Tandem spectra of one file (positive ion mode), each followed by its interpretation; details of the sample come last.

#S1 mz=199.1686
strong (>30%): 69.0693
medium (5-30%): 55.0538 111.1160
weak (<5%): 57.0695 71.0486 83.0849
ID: Composition C12H23O2+; not identified further. Estimated probability 1.00. Eluted at 787 s.
Peak formulas, by exact mass: m/z 55.0538 C4H7+ loss of C8H16O2; m/z 69.0693 C5H9+ loss of C7H14O2; m/z 111.1160 C8H15+ loss of C4H8O2

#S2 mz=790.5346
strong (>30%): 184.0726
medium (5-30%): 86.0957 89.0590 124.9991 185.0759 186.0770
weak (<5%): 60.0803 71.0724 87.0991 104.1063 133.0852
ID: Composition C45H77NO8P+; not identified further. Estimated probability 1.00. Eluted at 810 s.
Peak formulas, by exact mass: m/z 86.0957 C5H12N+; m/z 124.9991 C2H6O4P+; m/z 184.0726 C5H15NO4P+

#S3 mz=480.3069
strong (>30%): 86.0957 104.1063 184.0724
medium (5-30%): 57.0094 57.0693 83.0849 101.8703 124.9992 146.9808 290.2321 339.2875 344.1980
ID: Composition C23H47NO7P+; not identified further. Likely class: Glycerophospholipids. Estimated probability 1.00. Eluted at 778 s.
Peak formulas, by exact mass: m/z 57.0693 C4H9+; m/z 83.0849 C6H11+; m/z 86.0957 C5H12N+; m/z 104.1063 C5H14NO+; m/z 124.9992 C2H6O4P+; m/z 184.0724 C5H15NO4P+; m/z 339.2875 C21H39O3+ loss of C2H8NO4P

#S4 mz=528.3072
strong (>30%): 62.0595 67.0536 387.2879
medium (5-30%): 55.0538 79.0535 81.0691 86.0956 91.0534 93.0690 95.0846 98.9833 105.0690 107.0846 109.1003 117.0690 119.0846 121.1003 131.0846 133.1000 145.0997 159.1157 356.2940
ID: [M+H]+ of LPE 22:5, C27H46NO7P (rule-based lipid annotation). Eluted at 790 s.
Peak formulas, by exact mass: m/z 55.0538 C4H7+; m/z 62.0595 C2H8NO+; m/z 67.0536 C5H7+; m/z 79.0535 C6H7+; m/z 81.0691 C6H9+; m/z 91.0534 C7H7+; m/z 93.0690 C7H9+; m/z 95.0846 C7H11+; m/z 98.9833 H4O4P+; m/z 105.0690 C8H9+; m/z 107.0846 C8H11+; m/z 109.1003 C8H13+; m/z 117.0690 C9H9+; m/z 119.0846 C9H11+; m/z 121.1003 C9H13+; m/z 131.0846 C10H11+; m/z 133.1000 C10H13+; m/z 145.0997 C11H13+; m/z 159.1157 C12H15+

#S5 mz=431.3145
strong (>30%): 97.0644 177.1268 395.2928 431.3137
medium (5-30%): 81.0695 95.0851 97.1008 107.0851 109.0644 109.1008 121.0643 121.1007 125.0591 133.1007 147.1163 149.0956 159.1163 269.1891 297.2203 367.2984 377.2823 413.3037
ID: CC(CCCC(C)C1CCC2C3C(O)CC4=CC(=O)CCC4(C)C3CCC12C)C(=O)O; C27H42O4, [M+H]+. No standard was run. Estimated probability 0.95. Eluted at 782 s.
Peak formulas, by exact mass: m/z 81.0695 C6H9+; m/z 95.0851 C7H11+; m/z 97.0644 C6H9O+; m/z 97.1008 C7H13+; m/z 107.0851 C8H11+; m/z 109.0644 C7H9O+; m/z 109.1008 C8H13+; m/z 121.0643 C8H9O+; m/z 121.1007 C9H13+; m/z 125.0591 C7H9O2+; m/z 133.1007 C10H13+; m/z 147.1163 C11H15+; m/z 149.0956 C10H13O+; m/z 159.1163 C12H15+; m/z 177.1268 C12H17O+; m/z 269.1891 C19H25O+ loss of C8H18O3; m/z 377.2823 C27H37O+ loss of 3 H2O; m/z 395.2928 C27H39O2+ loss of 2 H2O; m/z 431.3137 precursor
Possible structures for C27H42O4 [M+H]+ (probability): 0.95 CC(CCCC(C)C1CCC2C3C(O)CC4=CC(=O)CCC4(C)C3CCC12C)C(=O)O; 0.05 something else

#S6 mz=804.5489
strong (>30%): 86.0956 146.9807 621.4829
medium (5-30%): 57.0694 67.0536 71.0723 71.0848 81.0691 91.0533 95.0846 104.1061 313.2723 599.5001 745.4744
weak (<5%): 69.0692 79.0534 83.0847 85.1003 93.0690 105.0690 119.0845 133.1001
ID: Likely formula C44H80NO8P ([M+Na]+, ion C44H80NNaO8P+). Likely class: Glycerophospholipids. Estimated probability 0.92. Eluted at 785 s.
Peak formulas, by exact mass: m/z 57.0694 C4H9+; m/z 67.0536 C5H7+; m/z 71.0848 C5H11+; m/z 79.0534 C6H7+; m/z 81.0691 C6H9+; m/z 85.1003 C6H13+; m/z 86.0956 C5H12N+; m/z 91.0533 C7H7+; m/z 93.0690 C7H9+; m/z 95.0846 C7H11+; m/z 104.1061 C5H14NO+; m/z 105.0690 C8H9+; m/z 119.0845 C9H11+; m/z 133.1001 C10H13+; m/z 146.9807 C2H5NaO4P+; m/z 313.2723 C19H37O3+; m/z 599.5001 C39H67O4+; m/z 745.4744 C41H71NaO8P+ loss of C3H9N

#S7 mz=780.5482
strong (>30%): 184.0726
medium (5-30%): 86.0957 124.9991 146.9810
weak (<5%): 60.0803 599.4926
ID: Composition C44H79NO8P+; not identified further. Estimated probability 1.00. Eluted at 808 s.
Peak formulas, by exact mass: m/z 86.0957 C5H12N+; m/z 124.9991 C2H6O4P+; m/z 184.0726 C5H15NO4P+

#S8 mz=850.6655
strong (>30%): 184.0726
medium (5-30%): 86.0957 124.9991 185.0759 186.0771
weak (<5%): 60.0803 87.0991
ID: Level 3: PC O-42:5 | C50H92NO7P | [M+H]+. Eluted at 821 s.
Peak formulas, by exact mass: m/z 86.0957 C5H12N+; m/z 124.9991 C2H6O4P+; m/z 184.0726 C5H15NO4P+

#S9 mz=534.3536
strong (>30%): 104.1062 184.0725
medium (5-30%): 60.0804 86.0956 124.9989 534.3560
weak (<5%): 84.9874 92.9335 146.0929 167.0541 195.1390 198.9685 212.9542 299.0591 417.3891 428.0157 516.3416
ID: lysophosphatidylcholine; LPC 19:2; C27H52NO7P; [M+H]+. Eluted at 798 s.
Peak formulas, by exact mass: m/z 60.0804 C3H10N+; m/z 86.0956 C5H12N+; m/z 104.1062 C5H14NO+; m/z 124.9989 C2H6O4P+; m/z 184.0725 C5H15NO4P+; m/z 516.3416 C27H51NO6P+ loss of H2O; m/z 534.3560 precursor

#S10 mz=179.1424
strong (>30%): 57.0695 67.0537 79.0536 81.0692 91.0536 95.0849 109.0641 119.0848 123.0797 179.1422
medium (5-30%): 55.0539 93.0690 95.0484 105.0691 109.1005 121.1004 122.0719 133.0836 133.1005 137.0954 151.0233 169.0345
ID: Likely formula C12H18O ([M+H]+, ion C12H19O+). Estimated probability 0.87. Eluted at 778 s.
Peak formulas, by exact mass: m/z 55.0539 C4H7+ loss of C8H12O; m/z 57.0695 C4H9+ loss of C8H10O; m/z 67.0537 C5H7+ loss of C7H12O; m/z 79.0536 C6H7+ loss of C6H12O; m/z 81.0692 C6H9+ loss of C6H10O; m/z 91.0536 C7H7+ loss of C5H12O; m/z 93.0690 C7H9+ loss of C5H10O; m/z 95.0484 C6H7O+ loss of C6H12; m/z 95.0849 C7H11+ loss of C5H8O; m/z 105.0691 C8H9+ loss of C4H10O; m/z 109.0641 C7H9O+ loss of C5H10; m/z 109.1005 C8H13+ loss of C4H6O; m/z 119.0848 C9H11+ loss of C3H8O; m/z 121.1004 C9H13+ loss of C3H6O; m/z 122.0719 C8H10O+•; m/z 123.0797 C8H11O+ loss of C4H8; m/z 133.1005 C10H13+ loss of C2H6O; m/z 137.0954 C9H13O+ loss of C3H6; m/z 179.1422 precursor

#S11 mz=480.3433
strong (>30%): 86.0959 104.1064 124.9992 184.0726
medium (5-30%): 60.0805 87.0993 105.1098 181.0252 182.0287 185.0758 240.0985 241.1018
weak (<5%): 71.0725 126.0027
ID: Composition C24H51NO6P+; not identified further. Estimated probability 1.00. Eluted at 805 s.
Peak formulas, by exact mass: m/z 60.0805 C3H10N+; m/z 86.0959 C5H12N+; m/z 104.1064 C5H14NO+; m/z 124.9992 C2H6O4P+; m/z 181.0252 C5H10O5P+; m/z 184.0726 C5H15NO4P+; m/z 240.0985 C8H19NO5P+

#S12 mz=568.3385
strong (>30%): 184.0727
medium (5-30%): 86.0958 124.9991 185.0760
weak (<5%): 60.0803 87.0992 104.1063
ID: LPC 22:6, C30H50NO7P, [M+H]+; lysophosphatidylcholine by its class-specific fragments. Eluted at 779 s.
Peak formulas, by exact mass: m/z 86.0958 C5H12N+; m/z 124.9991 C2H6O4P+; m/z 184.0727 C5H15NO4P+

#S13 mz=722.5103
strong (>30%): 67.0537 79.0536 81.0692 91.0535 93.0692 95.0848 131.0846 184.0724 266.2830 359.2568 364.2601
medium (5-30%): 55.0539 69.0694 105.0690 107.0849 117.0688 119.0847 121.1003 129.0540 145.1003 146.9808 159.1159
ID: Composition C41H73NO7P+; not identified further. Estimated probability 1.00. Eluted at 780 s.
Peak formulas, by exact mass: m/z 55.0539 C4H7+; m/z 67.0537 C5H7+; m/z 69.0694 C5H9+; m/z 79.0536 C6H7+; m/z 81.0692 C6H9+; m/z 91.0535 C7H7+; m/z 93.0692 C7H9+; m/z 95.0848 C7H11+; m/z 105.0690 C8H9+; m/z 107.0849 C8H11+; m/z 117.0688 C9H9+; m/z 119.0847 C9H11+; m/z 121.1003 C9H13+; m/z 129.0540 C6H9O3+; m/z 131.0846 C10H11+; m/z 145.1003 C11H13+; m/z 159.1159 C12H15+; m/z 184.0724 C5H15NO4P+; m/z 266.2830 C18H36N+; m/z 364.2601 C25H34NO+

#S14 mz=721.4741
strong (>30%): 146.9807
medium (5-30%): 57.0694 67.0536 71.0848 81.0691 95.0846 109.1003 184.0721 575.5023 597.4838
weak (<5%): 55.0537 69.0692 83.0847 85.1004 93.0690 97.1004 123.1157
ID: Composition C39H71NaO8P+; not identified further. This ion alone may not settle the call. Estimated probability 0.95. Eluted at 807 s.
Peak formulas, by exact mass: m/z 57.0694 C4H9+; m/z 67.0536 C5H7+; m/z 71.0848 C5H11+; m/z 81.0691 C6H9+; m/z 95.0846 C7H11+; m/z 109.1003 C8H13+; m/z 146.9807 C2H5NaO4P+

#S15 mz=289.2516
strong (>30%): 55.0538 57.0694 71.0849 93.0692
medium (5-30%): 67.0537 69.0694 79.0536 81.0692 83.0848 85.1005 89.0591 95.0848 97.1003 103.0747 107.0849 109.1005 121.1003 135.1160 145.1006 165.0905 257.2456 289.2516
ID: Composition C20H33O+; not identified further. Estimated probability 1.00. Eluted at 820 s.
Peak formulas, by exact mass: m/z 55.0538 C4H7+; m/z 57.0694 C4H9+; m/z 67.0537 C5H7+; m/z 69.0694 C5H9+; m/z 71.0849 C5H11+; m/z 79.0536 C6H7+; m/z 81.0692 C6H9+; m/z 83.0848 C6H11+; m/z 85.1005 C6H13+; m/z 93.0692 C7H9+ loss of C13H24O; m/z 95.0848 C7H11+ loss of C13H22O; m/z 97.1003 C7H13+ loss of C13H20O; m/z 107.0849 C8H11+ loss of C12H22O; m/z 109.1005 C8H13+ loss of C12H20O; m/z 121.1003 C9H13+ loss of C11H20O; m/z 135.1160 C10H15+ loss of C10H18O; m/z 145.1006 C11H13+ loss of C9H20O; m/z 289.2516 precursor

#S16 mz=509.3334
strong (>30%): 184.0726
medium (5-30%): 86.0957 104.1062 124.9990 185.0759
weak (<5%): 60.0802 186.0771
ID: Composition C24H50N2O7P+; not identified further. Estimated probability 0.96. Eluted at 784 s.
Peak formulas, by exact mass: m/z 86.0957 C5H12N+; m/z 104.1062 C5H14NO+; m/z 124.9990 C2H6O4P+; m/z 184.0726 C5H15NO4P+

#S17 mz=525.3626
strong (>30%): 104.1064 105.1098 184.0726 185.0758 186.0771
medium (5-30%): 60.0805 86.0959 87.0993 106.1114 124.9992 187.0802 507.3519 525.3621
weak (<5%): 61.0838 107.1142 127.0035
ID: Formula C25H53N2O7P ([M+H]+), rings plus double bonds: 1. No structure assigned. Eluted at 801 s.
Peak formulas, by exact mass: m/z 60.0805 C3H10N+; m/z 86.0959 C5H12N+; m/z 104.1064 C5H14NO+; m/z 124.9992 C2H6O4P+; m/z 184.0726 C5H15NO4P+; m/z 186.0771 C11H10N2O+•; m/z 507.3519 C25H52N2O6P+ loss of H2O; m/z 525.3621 precursor

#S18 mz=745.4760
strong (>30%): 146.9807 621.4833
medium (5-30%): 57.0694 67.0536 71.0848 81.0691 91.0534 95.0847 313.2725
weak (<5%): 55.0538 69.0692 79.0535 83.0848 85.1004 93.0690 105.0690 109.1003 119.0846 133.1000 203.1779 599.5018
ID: Composition C41H71NaO8P+; not identified further. This ion alone may not settle the call. Estimated probability 0.95. Eluted at 791 s.
Peak formulas, by exact mass: m/z 57.0694 C4H9+; m/z 67.0536 C5H7+; m/z 71.0848 C5H11+; m/z 79.0535 C6H7+; m/z 81.0691 C6H9+; m/z 85.1004 C6H13+; m/z 91.0534 C7H7+; m/z 95.0847 C7H11+; m/z 105.0690 C8H9+; m/z 146.9807 C2H5NaO4P+; m/z 313.2725 C19H37O3+

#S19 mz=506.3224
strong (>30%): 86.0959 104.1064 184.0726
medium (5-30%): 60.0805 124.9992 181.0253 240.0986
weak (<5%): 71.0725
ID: [M+H]+ of LPC 17:2, C25H48NO7P (rule-based lipid annotation). Eluted at 810 s.
Peak formulas, by exact mass: m/z 60.0805 C3H10N+; m/z 86.0959 C5H12N+; m/z 104.1064 C5H14NO+; m/z 124.9992 C2H6O4P+; m/z 181.0253 C5H10O5P+; m/z 184.0726 C5H15NO4P+; m/z 240.0986 C8H19NO5P+

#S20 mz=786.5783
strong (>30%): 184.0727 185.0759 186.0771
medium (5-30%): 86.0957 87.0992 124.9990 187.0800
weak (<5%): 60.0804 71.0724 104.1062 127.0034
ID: No confident match or formula. Eluted at 786 s.

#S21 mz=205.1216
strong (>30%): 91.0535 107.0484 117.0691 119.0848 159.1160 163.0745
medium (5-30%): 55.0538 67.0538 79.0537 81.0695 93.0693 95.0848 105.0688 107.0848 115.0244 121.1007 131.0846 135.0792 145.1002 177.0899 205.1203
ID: Composition C13H17O2+; not identified further. Estimated probability 1.00. Eluted at 805 s.
Peak formulas, by exact mass: m/z 55.0538 C4H7+ loss of C9H10O2; m/z 67.0538 C5H7+ loss of C8H10O2; m/z 79.0537 C6H7+ loss of C7H10O2; m/z 81.0695 C6H9+ loss of C7H8O2; m/z 91.0535 C7H7+ loss of C6H10O2; m/z 93.0693 C7H9+ loss of C6H8O2; m/z 95.0848 C7H11+ loss of C6H6O2; m/z 105.0688 C8H9+ loss of C5H8O2; m/z 107.0484 C7H7O+ loss of C6H10O; m/z 107.0848 C8H11+ loss of C5H6O2; m/z 117.0691 C9H9+ loss of C4H8O2; m/z 119.0848 C9H11+ loss of C4H6O2; m/z 121.1007 C9H13+ loss of C4H4O2; m/z 131.0846 C10H11+ loss of C3H6O2; m/z 135.0792 C9H11O+ loss of C4H6O; m/z 145.1002 C11H13+ loss of C2H4O2; m/z 159.1160 C12H15+ loss of CH2O2; m/z 163.0745 C10H11O2+ loss of C3H6; m/z 177.0899 C11H13O2+ loss of C2H4; m/z 205.1203 precursor

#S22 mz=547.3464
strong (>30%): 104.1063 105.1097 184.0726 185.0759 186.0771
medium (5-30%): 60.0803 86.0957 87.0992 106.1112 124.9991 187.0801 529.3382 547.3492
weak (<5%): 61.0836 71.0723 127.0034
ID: Composition C25H53N2NaO7P+; not identified further. This ion alone may not settle the call. Estimated probability 0.91. Eluted at 785 s.
Peak formulas, by exact mass: m/z 60.0803 C3H10N+; m/z 86.0957 C5H12N+; m/z 104.1063 C5H14NO+; m/z 547.3492 precursor

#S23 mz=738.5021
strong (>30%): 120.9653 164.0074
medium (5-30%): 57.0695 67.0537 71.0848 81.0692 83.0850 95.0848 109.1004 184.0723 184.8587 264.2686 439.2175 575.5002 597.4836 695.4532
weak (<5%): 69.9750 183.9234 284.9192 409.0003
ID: Composition C39H74NNaO8P+; not identified further. Estimated probability 0.97. Eluted at 818 s.
Peak formulas, by exact mass: m/z 57.0695 C4H9+; m/z 67.0537 C5H7+; m/z 71.0848 C5H11+; m/z 81.0692 C6H9+; m/z 83.0850 C6H11+; m/z 95.0848 C7H11+; m/z 109.1004 C8H13+; m/z 164.0074 C2H8NNaO4P+; m/z 439.2175 C21H37NaO6P+; m/z 575.5002 C37H67O4+ loss of C2H7NNaO4P

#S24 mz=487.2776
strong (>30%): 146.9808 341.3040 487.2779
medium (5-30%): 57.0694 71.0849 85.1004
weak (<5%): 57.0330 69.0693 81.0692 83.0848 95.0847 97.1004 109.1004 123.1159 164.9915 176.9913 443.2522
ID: Composition C23H45NaO7P+; not identified further. Possibly formed in the source. Estimated probability 0.90. Eluted at 822 s.
Peak formulas, by exact mass: m/z 57.0694 C4H9+; m/z 71.0849 C5H11+; m/z 81.0692 C6H9+; m/z 85.1004 C6H13+; m/z 95.0847 C7H11+; m/z 146.9808 C2H5NaO4P+; m/z 487.2779 precursor

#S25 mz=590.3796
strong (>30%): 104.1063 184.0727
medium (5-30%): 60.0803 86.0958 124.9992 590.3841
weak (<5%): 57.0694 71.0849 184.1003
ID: Composition C30H57NO8P+; not identified further. Estimated probability 1.00. Eluted at 811 s.
Peak formulas, by exact mass: m/z 57.0694 C4H9+; m/z 60.0803 C3H10N+; m/z 71.0849 C5H11+; m/z 86.0958 C5H12N+; m/z 104.1063 C5H14NO+; m/z 124.9992 C2H6O4P+; m/z 184.0727 C5H15NO4P+; m/z 590.3841 precursor

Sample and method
Organism: Homo sapiens
Instrument: Orbitrap Fusion Lumos
Study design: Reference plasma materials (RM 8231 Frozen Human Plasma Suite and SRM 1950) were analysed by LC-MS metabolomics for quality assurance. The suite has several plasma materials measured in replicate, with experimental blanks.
This injection: material: plasma (NIST RM 8231 suite); group: suite 2 material C; method: C18 HSS T3, positive mode; extract: cold ethanol protein precipitation
Dataset: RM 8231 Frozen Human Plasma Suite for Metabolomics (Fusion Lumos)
